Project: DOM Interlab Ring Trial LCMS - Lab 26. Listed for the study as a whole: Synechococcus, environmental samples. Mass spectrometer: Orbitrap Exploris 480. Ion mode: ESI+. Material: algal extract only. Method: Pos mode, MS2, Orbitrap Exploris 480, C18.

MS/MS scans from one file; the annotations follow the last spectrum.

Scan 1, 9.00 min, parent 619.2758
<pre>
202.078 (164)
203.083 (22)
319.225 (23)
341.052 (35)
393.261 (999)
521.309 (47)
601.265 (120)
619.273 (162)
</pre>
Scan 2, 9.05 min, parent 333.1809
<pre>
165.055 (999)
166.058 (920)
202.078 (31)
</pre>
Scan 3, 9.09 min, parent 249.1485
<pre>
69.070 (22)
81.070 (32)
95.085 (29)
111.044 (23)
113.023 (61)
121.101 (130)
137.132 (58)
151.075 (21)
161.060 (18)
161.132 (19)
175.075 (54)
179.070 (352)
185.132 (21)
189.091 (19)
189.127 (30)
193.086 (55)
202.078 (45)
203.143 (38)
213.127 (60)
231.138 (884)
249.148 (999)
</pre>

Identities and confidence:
1 (619.2758): Formula only (level 4): C27H48O12S, [M+Na]+.
Peak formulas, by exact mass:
- 619.273 = C27H48NaO12S+ (precursor)
- 601.265 = C27H46NaO11S+
- 521.309 = C27H46NaO8+
- 393.261 = C21H38NaO5+
2 (333.1809): C18H24N2O4, seen as [M+H]+; assigned to Isoxaben, CCC(C)(CC)c1cc(NC(=O)c2c(OC)cccc2OC)on1. Likely class: Benzene and substituted derivatives.
Chance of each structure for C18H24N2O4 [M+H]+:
- Isoxaben, CCC(C)(CC)c1cc(NC(=O)c2c(OC)cccc2OC)on1, p=94%
- something else, p=6%
Peak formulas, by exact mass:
- 165.055 = C9H9O3+ (*C(=O)c1c(OC)cccc1OC)
3 (249.1485): Likely formula C15H20O3 ([M+H]+, ion C15H21O3+). Confidence 0.77.
Peak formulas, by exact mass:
- 249.148 = C15H21O3+ (precursor)
- 231.138 = C15H19O2+
- 213.127 = C15H17O+
- 203.143 = C14H19O+
- 193.086 = C11H13O3+
- 179.070 = C10H11O3+
- 175.075 = C11H11O2+
- 137.132 = C10H17+
- 121.101 = C9H13+
- 113.023 = C5H5O3+
